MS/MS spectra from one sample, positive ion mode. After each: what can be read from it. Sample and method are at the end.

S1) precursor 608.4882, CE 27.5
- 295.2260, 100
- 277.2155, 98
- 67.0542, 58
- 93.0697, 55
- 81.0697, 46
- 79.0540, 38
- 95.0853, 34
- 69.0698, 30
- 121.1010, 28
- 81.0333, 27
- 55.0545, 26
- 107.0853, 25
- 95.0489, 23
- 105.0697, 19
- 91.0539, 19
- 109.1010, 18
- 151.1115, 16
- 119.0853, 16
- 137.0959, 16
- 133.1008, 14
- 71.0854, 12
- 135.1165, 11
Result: C36H66NO6+; most likely C36H62O6 as [M+NH4]+. No structure assigned.
Fragment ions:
295.2260: C18H31O3+
277.2155: C18H29O2+
151.1115: C10H15O+
137.0959: C9H13O+
135.1165: C10H15+
133.1008: C10H13+
121.1010: C9H13+
119.0853: C9H11+
109.1010: C8H13+
107.0853: C8H11+
105.0697: C8H9+
95.0853: C7H11+
95.0489: C6H7O+
93.0697: C7H9+
91.0539: C7H7+
81.0697: C6H9+
81.0333: C5H5O+
79.0540: C6H7+
71.0854: C5H11+
69.0698: C5H9+
67.0542: C5H7+
55.0545: C4H7+

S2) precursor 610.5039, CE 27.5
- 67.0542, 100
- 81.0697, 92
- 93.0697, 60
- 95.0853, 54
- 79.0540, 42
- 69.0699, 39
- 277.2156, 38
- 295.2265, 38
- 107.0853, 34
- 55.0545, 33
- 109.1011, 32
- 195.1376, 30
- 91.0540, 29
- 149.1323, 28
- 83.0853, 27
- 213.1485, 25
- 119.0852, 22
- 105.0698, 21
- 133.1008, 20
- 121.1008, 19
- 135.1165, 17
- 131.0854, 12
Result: Formula only (level 4): C36H64O6, [M+NH4]+.
Fragment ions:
295.2265: C18H31O3+
277.2156: C18H29O2+
213.1485: C12H21O3+
195.1376: C12H19O2+
149.1323: C11H17+
135.1165: C10H15+
133.1008: C10H13+
131.0854: C10H11+
121.1008: C9H13+
119.0852: C9H11+
109.1011: C8H13+
107.0853: C8H11+
105.0698: C8H9+
95.0853: C7H11+
93.0697: C7H9+
91.0540: C7H7+
83.0853: C6H11+
81.0697: C6H9+
79.0540: C6H7+
69.0699: C5H9+
67.0542: C5H7+
55.0545: C4H7+

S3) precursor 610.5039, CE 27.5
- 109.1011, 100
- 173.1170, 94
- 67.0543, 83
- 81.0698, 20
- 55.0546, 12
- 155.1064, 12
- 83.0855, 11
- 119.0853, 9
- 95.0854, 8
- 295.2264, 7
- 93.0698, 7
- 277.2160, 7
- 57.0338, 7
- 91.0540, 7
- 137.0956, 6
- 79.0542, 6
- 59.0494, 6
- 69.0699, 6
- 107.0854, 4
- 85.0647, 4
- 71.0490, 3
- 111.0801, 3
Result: C36H68NO6+; most likely C36H64O6 as [M+NH4]+. No structure assigned.
Fragment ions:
295.2264: C18H31O3+
277.2160: C18H29O2+
173.1170: C9H17O3+
155.1064: C9H15O2+
137.0956: C9H13O+
119.0853: C9H11+
109.1011: C8H13+
107.0854: C8H11+
95.0854: C7H11+
93.0698: C7H9+
91.0540: C7H7+
83.0855: C6H11+
81.0698: C6H9+
79.0542: C6H7+
69.0699: C5H9+
67.0543: C5H7+
59.0494: C3H7O+
57.0338: C3H5O+
55.0546: C4H7+

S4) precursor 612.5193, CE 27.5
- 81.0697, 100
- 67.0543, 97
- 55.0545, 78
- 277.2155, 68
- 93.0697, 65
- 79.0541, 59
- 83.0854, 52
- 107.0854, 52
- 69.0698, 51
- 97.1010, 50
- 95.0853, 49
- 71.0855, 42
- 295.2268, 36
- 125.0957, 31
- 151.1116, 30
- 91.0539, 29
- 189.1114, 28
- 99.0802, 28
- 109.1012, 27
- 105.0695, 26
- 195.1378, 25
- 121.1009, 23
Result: Level 4: C36H66O6 | [M+NH4]+.
Fragment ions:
295.2268: C18H31O3+
277.2155: C18H29O2+
195.1378: C12H19O2+
189.1114: C9H17O4+
151.1116: C10H15O+
125.0957: C8H13O+
121.1009: C9H13+
109.1012: C8H13+
107.0854: C8H11+
105.0695: C8H9+
99.0802: C6H11O+
97.1010: C7H13+
95.0853: C7H11+
93.0697: C7H9+
91.0539: C7H7+
83.0854: C6H11+
81.0697: C6H9+
79.0541: C6H7+
71.0855: C5H11+
69.0698: C5H9+
67.0543: C5H7+
55.0545: C4H7+

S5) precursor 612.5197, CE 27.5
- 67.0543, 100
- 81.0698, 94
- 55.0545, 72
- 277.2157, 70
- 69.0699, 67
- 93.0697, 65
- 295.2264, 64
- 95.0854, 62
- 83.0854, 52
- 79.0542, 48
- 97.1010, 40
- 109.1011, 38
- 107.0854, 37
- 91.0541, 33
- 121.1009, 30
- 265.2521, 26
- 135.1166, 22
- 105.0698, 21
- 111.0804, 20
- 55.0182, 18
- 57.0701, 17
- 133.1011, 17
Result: Ion C36H70NO6+; neutral C36H66O6, RDBE 4; structure open.
Fragment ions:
295.2264: C18H31O3+
277.2157: C18H29O2+
265.2521: C18H33O+
135.1166: C10H15+
133.1011: C10H13+
121.1009: C9H13+
111.0804: C7H11O+
109.1011: C8H13+
107.0854: C8H11+
105.0698: C8H9+
97.1010: C7H13+
95.0854: C7H11+
93.0697: C7H9+
91.0541: C7H7+
83.0854: C6H11+
81.0698: C6H9+
79.0542: C6H7+
69.0699: C5H9+
67.0543: C5H7+
57.0701: C4H9+
55.0545: C4H7+
55.0182: C3H3O+

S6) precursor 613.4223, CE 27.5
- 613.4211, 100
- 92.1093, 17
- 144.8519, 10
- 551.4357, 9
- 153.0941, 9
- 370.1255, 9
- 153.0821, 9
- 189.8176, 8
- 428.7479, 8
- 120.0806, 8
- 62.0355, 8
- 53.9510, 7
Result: Unknown.

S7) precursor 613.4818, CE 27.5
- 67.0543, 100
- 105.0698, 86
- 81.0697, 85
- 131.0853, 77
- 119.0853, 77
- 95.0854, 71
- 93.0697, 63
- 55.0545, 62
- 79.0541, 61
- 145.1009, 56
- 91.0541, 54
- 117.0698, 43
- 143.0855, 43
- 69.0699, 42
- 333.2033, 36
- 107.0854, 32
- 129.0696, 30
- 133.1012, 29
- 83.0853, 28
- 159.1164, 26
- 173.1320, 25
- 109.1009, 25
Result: Level 3: C39H64O5 | [M+H]+ | DG 36:6 or isomer.
Fragment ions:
173.1320: C13H17+
159.1164: C12H15+
145.1009: C11H13+
143.0855: C11H11+
133.1012: C10H13+
131.0853: C10H11+
119.0853: C9H11+
117.0698: C9H9+
109.1009: C8H13+
107.0854: C8H11+
105.0698: C8H9+
95.0854: C7H11+
93.0697: C7H9+
91.0541: C7H7+
83.0853: C6H11+
81.0697: C6H9+
79.0541: C6H7+
69.0699: C5H9+
67.0543: C5H7+
55.0545: C4H7+

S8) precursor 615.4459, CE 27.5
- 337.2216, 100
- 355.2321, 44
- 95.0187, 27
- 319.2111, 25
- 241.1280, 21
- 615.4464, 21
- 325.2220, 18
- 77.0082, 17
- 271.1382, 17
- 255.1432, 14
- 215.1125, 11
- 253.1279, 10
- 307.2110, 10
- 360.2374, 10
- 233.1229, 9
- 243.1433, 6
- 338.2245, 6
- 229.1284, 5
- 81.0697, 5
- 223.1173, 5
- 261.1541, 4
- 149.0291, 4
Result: Not annotated.

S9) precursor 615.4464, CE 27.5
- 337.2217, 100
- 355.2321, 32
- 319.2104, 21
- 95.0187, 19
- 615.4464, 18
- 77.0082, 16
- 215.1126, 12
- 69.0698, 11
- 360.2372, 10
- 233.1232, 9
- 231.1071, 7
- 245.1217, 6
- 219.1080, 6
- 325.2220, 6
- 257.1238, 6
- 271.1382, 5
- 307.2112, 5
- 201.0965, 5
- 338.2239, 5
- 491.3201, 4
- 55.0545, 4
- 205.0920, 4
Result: No annotation.

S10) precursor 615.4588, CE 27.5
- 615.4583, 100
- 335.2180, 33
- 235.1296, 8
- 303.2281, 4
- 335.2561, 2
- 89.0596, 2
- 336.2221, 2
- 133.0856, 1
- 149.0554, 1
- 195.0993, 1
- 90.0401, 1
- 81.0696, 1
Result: C36H64NaO6+; most likely C36H64O6 as [M+Na]+. No structure assigned. Class: Fatty Acyls.
Fragment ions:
615.4583: C36H64NaO6+ (precursor)
335.2561: C19H36NaO3+
335.2180: C18H32NaO4+
303.2281: C18H32NaO2+
235.1296: C12H20NaO3+

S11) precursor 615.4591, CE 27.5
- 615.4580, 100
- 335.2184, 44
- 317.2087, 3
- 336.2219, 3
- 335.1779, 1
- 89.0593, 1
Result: No annotation.

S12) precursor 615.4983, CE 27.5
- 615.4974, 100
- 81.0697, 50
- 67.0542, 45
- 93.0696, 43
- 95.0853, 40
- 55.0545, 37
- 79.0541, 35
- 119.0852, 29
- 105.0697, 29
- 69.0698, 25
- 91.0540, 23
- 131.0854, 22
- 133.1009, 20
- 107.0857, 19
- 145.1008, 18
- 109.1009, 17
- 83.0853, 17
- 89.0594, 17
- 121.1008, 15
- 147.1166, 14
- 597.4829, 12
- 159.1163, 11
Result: C39H67O5+; most likely C39H66O5 as [M+H]+. No structure assigned.
Fragment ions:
615.4974: C39H67O5+ (precursor)
159.1163: C12H15+
147.1166: C11H15+
145.1008: C11H13+
133.1009: C10H13+
131.0854: C10H11+
121.1008: C9H13+
119.0852: C9H11+
109.1009: C8H13+
107.0857: C8H11+
105.0697: C8H9+
95.0853: C7H11+
93.0696: C7H9+
91.0540: C7H7+
83.0853: C6H11+
81.0697: C6H9+
79.0541: C6H7+
69.0698: C5H9+
67.0542: C5H7+
55.0545: C4H7+

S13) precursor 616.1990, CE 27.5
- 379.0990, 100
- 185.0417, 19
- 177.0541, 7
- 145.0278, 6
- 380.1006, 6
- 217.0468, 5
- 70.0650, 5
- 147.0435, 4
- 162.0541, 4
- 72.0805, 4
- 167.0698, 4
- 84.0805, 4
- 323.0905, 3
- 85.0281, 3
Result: No annotation.

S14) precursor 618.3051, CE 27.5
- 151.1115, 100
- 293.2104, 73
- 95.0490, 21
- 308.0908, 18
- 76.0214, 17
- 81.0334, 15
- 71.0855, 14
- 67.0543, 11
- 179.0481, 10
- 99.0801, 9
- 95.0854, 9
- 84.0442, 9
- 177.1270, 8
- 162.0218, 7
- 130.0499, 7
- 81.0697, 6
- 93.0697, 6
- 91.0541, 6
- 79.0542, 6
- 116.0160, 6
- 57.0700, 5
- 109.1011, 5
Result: The ion is C28H48N3O10S+.
Fragment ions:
293.2104: C18H29O3+
177.1270: C12H17O+
162.0218: C5H8NO3S+
151.1115: C10H15O+
130.0499: C5H8NO3+
116.0160: C4H6NOS+
109.1011: C8H13+
99.0801: C6H11O+
95.0854: C7H11+
95.0490: C6H7O+
93.0697: C7H9+
91.0541: C7H7+
84.0442: C4H6NO+
81.0697: C6H9+
81.0334: C5H5O+
79.0542: C6H7+
76.0214: C2H6NS+
71.0855: C5H11+
67.0543: C5H7+
57.0700: C4H9+

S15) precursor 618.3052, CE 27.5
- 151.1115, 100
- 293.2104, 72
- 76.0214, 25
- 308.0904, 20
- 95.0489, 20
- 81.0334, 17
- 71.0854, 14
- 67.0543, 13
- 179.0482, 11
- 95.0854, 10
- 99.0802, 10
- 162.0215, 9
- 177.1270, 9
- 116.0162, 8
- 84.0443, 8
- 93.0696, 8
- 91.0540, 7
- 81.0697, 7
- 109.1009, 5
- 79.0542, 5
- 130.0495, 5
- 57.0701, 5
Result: The ion is C28H48N3O10S+. Class: Carboxylic acids and derivatives.
Fragment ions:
293.2104: C18H29O3+
177.1270: C12H17O+
162.0215: C5H8NO3S+
151.1115: C10H15O+
130.0495: C5H8NO3+
116.0162: C4H6NOS+
109.1009: C8H13+
99.0802: C6H11O+
95.0854: C7H11+
95.0489: C6H7O+
93.0696: C7H9+
91.0540: C7H7+
84.0443: C4H6NO+
81.0697: C6H9+
81.0334: C5H5O+
79.0542: C6H7+
76.0214: C2H6NS+
71.0854: C5H11+
67.0543: C5H7+
57.0701: C4H9+

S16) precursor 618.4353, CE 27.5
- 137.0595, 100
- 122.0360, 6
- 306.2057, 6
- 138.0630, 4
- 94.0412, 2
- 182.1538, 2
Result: No annotation.

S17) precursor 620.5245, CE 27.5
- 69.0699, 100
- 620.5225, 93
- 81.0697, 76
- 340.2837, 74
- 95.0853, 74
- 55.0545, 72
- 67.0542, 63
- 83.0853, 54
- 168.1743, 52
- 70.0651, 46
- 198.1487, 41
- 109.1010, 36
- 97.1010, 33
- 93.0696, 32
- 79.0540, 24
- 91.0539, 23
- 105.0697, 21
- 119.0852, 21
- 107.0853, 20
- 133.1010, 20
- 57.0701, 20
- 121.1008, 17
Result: Best ion formula, uncertain: C38H70NO5+.
Fragment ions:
620.5225: C38H70NO5+ (precursor)
340.2837: C20H38NO3+
198.1487: C11H20NO2+
168.1743: C11H22N+
133.1010: C10H13+
121.1008: C9H13+
119.0852: C9H11+
109.1010: C8H13+
107.0853: C8H11+
105.0697: C8H9+
97.1010: C7H13+
95.0853: C7H11+
93.0696: C7H9+
91.0539: C7H7+
83.0853: C6H11+
81.0697: C6H9+
79.0540: C6H7+
69.0699: C5H9+
67.0542: C5H7+
57.0701: C4H9+
55.0545: C4H7+

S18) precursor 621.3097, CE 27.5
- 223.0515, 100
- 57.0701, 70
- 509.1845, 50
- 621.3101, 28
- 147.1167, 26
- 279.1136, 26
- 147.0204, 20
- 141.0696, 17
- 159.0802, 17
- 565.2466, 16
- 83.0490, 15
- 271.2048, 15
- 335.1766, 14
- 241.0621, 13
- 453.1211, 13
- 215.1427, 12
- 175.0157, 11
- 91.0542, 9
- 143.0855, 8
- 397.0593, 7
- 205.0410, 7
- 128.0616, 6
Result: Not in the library, but it fragments like Bis (2,4-di-tert-butylphenyl) pentaerythritol diphosphite (CC(C)(C)c1ccc(OP2OCC3(CO2)COP(Oc2ccc(C(C)(C)C)cc2C(C)(C)C)OC3)c(C(C)(C)C)c1) offset by +15.9949 = +O. (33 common, 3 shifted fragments) Formula C33H50O7P2, [M+H]+. Likely change: an extra oxygen (hydroxylated or oxidized form). The scaffold is a hypothesis.
Fragment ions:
621.3101: C33H51O7P2+ (precursor)
509.1845: C25H35O7P2+
453.1211: C21H27O7P2+
335.1766: C19H28O3P+
279.1136: C15H20O3P+
271.2048: C19H27O+
241.0621: C11H14O4P+
223.0515: C11H12O3P+
215.1427: C15H19O+
175.0157: C6H8O4P+
159.0802: C11H11O+
147.1167: C11H15+
147.0204: C5H8O3P+
143.0855: C11H11+
141.0696: C11H9+
91.0542: C7H7+
83.0490: C5H7O+
57.0701: C4H9+

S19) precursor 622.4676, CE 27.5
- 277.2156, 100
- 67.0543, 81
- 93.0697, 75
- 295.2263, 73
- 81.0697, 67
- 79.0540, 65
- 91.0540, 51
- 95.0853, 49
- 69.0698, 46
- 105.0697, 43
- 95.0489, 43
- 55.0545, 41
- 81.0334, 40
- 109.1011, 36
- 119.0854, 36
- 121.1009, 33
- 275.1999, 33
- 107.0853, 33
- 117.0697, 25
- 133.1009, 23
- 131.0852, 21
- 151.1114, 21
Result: C36H64NO7+; most likely C36H60O7 as [M+NH4]+. No structure assigned.
Fragment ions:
295.2263: C18H31O3+
277.2156: C18H29O2+
275.1999: C18H27O2+
151.1114: C10H15O+
133.1009: C10H13+
131.0852: C10H11+
121.1009: C9H13+
119.0854: C9H11+
117.0697: C9H9+
109.1011: C8H13+
107.0853: C8H11+
105.0697: C8H9+
95.0853: C7H11+
95.0489: C6H7O+
93.0697: C7H9+
91.0540: C7H7+
81.0697: C6H9+
81.0334: C5H5O+
79.0540: C6H7+
69.0698: C5H9+
67.0543: C5H7+
55.0545: C4H7+

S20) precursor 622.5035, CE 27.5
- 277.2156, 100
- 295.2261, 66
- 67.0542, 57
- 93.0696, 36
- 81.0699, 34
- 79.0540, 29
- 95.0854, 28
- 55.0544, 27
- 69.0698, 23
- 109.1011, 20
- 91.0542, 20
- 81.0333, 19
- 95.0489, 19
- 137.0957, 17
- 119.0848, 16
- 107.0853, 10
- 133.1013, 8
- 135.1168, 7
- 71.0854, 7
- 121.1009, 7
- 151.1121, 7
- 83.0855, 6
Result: C37H68NO6+; most likely C37H64O6 as [M+NH4]+. No structure assigned.
Structure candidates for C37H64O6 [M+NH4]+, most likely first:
Chamuvarinin, CCCCCCC1CCCC(C2CCC(C3CCC(C(O)CCCCCCCCCCCCC4=CC(C)OC4=O)O3)O2)O1 0.10
CCCCCCCCCCC(O)C1CCC(C2CCC(C3CCC(CCCCCCCCCC4=CC(C)OC4=O)O3)O2)O1 0.04
something else 0.86
Fragment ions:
295.2261: C18H31O3+
277.2156: C18H29O2+
151.1121: C10H15O+
137.0957: C9H13O+
135.1168: C10H15+
133.1013: C10H13+
121.1009: C9H13+
119.0848: C9H11+
109.1011: C8H13+
107.0853: C8H11+
95.0854: C7H11+
95.0489: C6H7O+
93.0696: C7H9+
91.0542: C7H7+
83.0855: C6H11+
81.0699: C6H9+
81.0333: C5H5O+
79.0540: C6H7+
71.0854: C5H11+
69.0698: C5H9+
67.0542: C5H7+
55.0544: C4H7+

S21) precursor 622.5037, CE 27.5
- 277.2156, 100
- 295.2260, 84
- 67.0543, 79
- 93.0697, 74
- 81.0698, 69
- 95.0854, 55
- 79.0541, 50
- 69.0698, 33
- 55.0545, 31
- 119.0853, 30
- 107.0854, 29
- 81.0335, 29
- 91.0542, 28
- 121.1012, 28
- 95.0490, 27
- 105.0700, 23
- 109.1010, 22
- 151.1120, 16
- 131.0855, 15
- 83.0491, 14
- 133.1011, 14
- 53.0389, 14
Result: C37H68NO6+; most likely C37H64O6 as [M+NH4]+. No structure assigned.
Structure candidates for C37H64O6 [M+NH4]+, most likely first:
Chamuvarinin, CCCCCCC1CCCC(C2CCC(C3CCC(C(O)CCCCCCCCCCCCC4=CC(C)OC4=O)O3)O2)O1 0.10
CCCCCCCCCCC(O)C1CCC(C2CCC(C3CCC(CCCCCCCCCC4=CC(C)OC4=O)O3)O2)O1 0.04
something else 0.86
Fragment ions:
295.2260: C18H31O3+
277.2156: C18H29O2+
151.1120: C10H15O+
133.1011: C10H13+
131.0855: C10H11+
121.1012: C9H13+
119.0853: C9H11+
109.1010: C8H13+
107.0854: C8H11+
105.0700: C8H9+
95.0854: C7H11+
95.0490: C6H7O+
93.0697: C7H9+
91.0542: C7H7+
83.0491: C5H7O+
81.0698: C6H9+
81.0335: C5H5O+
79.0541: C6H7+
69.0698: C5H9+
67.0543: C5H7+
55.0545: C4H7+
53.0389: C4H5+

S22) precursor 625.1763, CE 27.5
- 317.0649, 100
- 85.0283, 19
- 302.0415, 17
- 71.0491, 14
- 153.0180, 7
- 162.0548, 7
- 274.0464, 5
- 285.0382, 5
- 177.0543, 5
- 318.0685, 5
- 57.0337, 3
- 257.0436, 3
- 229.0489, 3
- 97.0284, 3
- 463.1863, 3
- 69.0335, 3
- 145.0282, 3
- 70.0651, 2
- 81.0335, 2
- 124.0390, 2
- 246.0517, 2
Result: [M+H]+ of Isorhamnetin 3-O-neohesperidoside (C28H32O16); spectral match. COc1cc(-c2oc3cc(O)cc(O)c3c(=O)c2OC2OC(CO)C(O)C(O)C2OC2OC(C)C(O)C(O)C2O)ccc1O Alternative with the same formula: COc1cc(-c2oc3cc(O)cc(O)c3c(=O)c2OCC2OC(OC3OC(C)C(O)C(O)C3O)C(O)C(O)C2O)ccc1O.
Fragment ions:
317.0649: C16H13O7+
302.0415: C15H10O7+•
285.0382: C15H9O6+
257.0436: C14H9O5+
229.0489: C13H9O4+
153.0180: C7H5O4+
97.0284: C5H5O2+
85.0283: C4H5O2+
81.0335: C5H5O+
71.0491: C4H7O+
69.0335: C4H5O+
57.0337: C3H5O+

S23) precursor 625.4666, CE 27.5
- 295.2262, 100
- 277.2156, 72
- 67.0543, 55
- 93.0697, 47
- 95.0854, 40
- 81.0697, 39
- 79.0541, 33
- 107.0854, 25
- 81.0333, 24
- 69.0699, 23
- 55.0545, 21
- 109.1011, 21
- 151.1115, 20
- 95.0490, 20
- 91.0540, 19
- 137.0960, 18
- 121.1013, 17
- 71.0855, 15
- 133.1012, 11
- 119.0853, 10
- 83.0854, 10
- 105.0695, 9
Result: The ion is C36H65O8+.
Fragment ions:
295.2262: C18H31O3+
277.2156: C18H29O2+
151.1115: C10H15O+
137.0960: C9H13O+
133.1012: C10H13+
121.1013: C9H13+
119.0853: C9H11+
109.1011: C8H13+
107.0854: C8H11+
105.0695: C8H9+
95.0854: C7H11+
95.0490: C6H7O+
93.0697: C7H9+
91.0540: C7H7+
83.0854: C6H11+
81.0697: C6H9+
81.0333: C5H5O+
79.0541: C6H7+
71.0855: C5H11+
69.0699: C5H9+
67.0543: C5H7+
55.0545: C4H7+

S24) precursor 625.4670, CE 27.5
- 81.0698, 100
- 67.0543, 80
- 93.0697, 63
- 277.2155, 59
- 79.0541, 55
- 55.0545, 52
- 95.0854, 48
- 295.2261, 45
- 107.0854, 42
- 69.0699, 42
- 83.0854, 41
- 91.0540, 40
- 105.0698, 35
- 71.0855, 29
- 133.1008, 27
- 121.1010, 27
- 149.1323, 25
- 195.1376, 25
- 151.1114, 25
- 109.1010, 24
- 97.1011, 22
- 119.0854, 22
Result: The ion is C36H65O8+.
Fragment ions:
295.2261: C18H31O3+
277.2155: C18H29O2+
195.1376: C12H19O2+
151.1114: C10H15O+
149.1323: C11H17+
133.1008: C10H13+
121.1010: C9H13+
119.0854: C9H11+
109.1010: C8H13+
107.0854: C8H11+
105.0698: C8H9+
97.1011: C7H13+
95.0854: C7H11+
93.0697: C7H9+
91.0540: C7H7+
83.0854: C6H11+
81.0698: C6H9+
79.0541: C6H7+
71.0855: C5H11+
69.0699: C5H9+
67.0543: C5H7+
55.0545: C4H7+

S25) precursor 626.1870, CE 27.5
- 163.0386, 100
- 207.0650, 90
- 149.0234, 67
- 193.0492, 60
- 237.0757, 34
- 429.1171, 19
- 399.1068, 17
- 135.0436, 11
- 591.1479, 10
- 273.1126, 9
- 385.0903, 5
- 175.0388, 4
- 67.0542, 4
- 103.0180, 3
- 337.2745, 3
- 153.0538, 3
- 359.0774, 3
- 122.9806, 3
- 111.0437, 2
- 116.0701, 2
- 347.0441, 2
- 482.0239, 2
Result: C31H32NO13+; most likely C31H28O13 as [M+NH4]+. No structure assigned.
Structure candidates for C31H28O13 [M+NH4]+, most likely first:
COC(=O)c1ccc(C(=O)OCCOC(=O)c2ccc(C(=O)OCCOC(=O)c3ccc(C(=O)OCCO)cc3)cc2)cc1 (in silico) 0.15
something else 0.85
Fragment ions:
591.1479: C31H27O12+ loss of H2O + NH3
429.1171: C22H21O9+
399.1068: C21H19O8+
385.0903: C20H17O8+
273.1126: C16H17O4+
237.0757: C12H13O5+
207.0650: C11H11O4+
193.0492: C10H9O4+
163.0386: C9H7O3+
149.0234: C8H5O3+
135.0436: C8H7O2+

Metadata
Study organism: Zea mays
Acquired on: Q Exactive
Study: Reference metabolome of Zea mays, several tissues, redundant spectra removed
